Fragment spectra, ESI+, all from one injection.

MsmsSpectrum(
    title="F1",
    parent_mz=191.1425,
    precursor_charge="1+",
    peaks=[(133.1009, 100, "C10H13+ (C3H6O lost)"), (191.1425, 32, "precursor"), (107.0853, 24, "C8H11+ (C5H8O lost)"), (137.0958, 20, "C9H13O+ (C4H6 lost)"), (121.1009, 17, "C9H13+ (C4H6O lost)"), (173.1321, 17, "C13H17+ (H2O lost)"), (149.1322, 15, "C11H17+ (C2H2O lost)"), (131.0852, 9, "C10H11+ (C3H8O lost)"), (145.1009, 8, "C11H13+ (C2H6O lost)"), (105.0697, 8, "C8H9+ (C5H10O lost)"), (81.0699, 7, "C6H9+"), (109.1010, 7, "C8H13+ (C5H6O lost)"), (93.0697, 7, "C7H9+ (C6H10O lost)"), (135.1164, 7, "C10H15+ (C3H4O lost)")]
)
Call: Composition C13H19O+; not identified further. Estimated probability 1.00. RT 189 s.

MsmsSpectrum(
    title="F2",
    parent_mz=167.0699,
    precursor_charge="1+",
    peaks=[(111.0438, 100, "C6H7O2+ (C3H4O lost)"), (84.9596, 26), (139.0750, 19, "C8H11O2+ (CO lost)"), (167.0699, 19, "precursor"), (102.9700, 8), (120.9805, 6), (93.0333, 6, "C6H5O+ (C3H6O2 lost)"), (143.9965, 2)]
)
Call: Composition C9H11O3+; not identified further. Estimated probability 1.00. RT 191 s.

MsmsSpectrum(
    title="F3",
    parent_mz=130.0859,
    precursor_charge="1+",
    peaks=[(85.0283, 100, "C4H5O2+ (C2H7N lost)"), (130.0860, 97, "precursor"), (84.0443, 35, "C4H6NO+ (C2H6O lost)"), (87.0039, 28), (84.0807, 21, "C5H10N+ (CH2O2 lost)"), (113.9634, 13), (112.0754, 9, "C6H10NO+ (H2O lost)"), (96.0091, 4)]
)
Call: Composition C6H12NO2+; not identified further. Estimated probability 1.00. RT 192 s.

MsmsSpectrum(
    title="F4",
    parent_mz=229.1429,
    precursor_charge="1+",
    peaks=[(95.0853, 100, "C7H11+"), (113.0959, 96, "C7H13O+"), (81.0699, 66, "C6H9+"), (147.1165, 44, "C11H15+ (CH6O4 lost)"), (93.0698, 44, "C7H9+"), (83.0855, 39, "C6H11+"), (115.0752, 38, "C6H11O2+"), (173.1322, 33), (119.0853, 32, "C9H11+"), (107.0853, 32, "C8H11+"), (105.0698, 27, "C8H9+"), (109.1010, 27, "C8H13+"), (97.0646, 24, "C6H9O+"), (133.1010, 23)]
)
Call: Level 3: related to the [M+H-H2O]+ ion of Brassylic acid, O=C(O)CCCCCCCCCCCC(=O)O, with +O -CH2 (+1.9793 Da). 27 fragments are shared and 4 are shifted. Ion formula C12H21O4+. The link is tentative. RT 193 s.

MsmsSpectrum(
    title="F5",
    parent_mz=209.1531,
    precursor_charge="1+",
    peaks=[(209.1530, 100, "precursor"), (191.1426, 96, "C13H19O+ (H2O lost)"), (133.1009, 90, "C10H13+ (C3H8O2 lost)"), (107.0853, 86, "C8H11+"), (135.0802, 70, "C9H11O+ (C4H10O lost)"), (121.1009, 64, "C9H13+ (C4H8O2 lost)"), (151.1115, 64, "C10H15O+ (C3H6O lost)"), (173.1322, 61, "C13H17+ (2 H2O lost)"), (149.0959, 61, "C10H13O+ (C3H8O lost)"), (165.1271, 52, "C11H17O+ (C2H4O lost)"), (149.1322, 45, "C11H17+ (C2H4O2 lost)"), (95.0854, 44, "C7H11+"), (137.0958, 42, "C9H13O+ (C4H8O lost)"), (109.1010, 38, "C8H13+")]
)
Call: Composition C13H21O2+; not identified further. Estimated probability 1.00. RT 193 s.

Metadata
Instrument: Q Exactive
Extract: methanol-water (1:1)
Material: tobacco stain extract
Run type: standard
Method: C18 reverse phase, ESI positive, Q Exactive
Dataset: phase2 1000 teeth
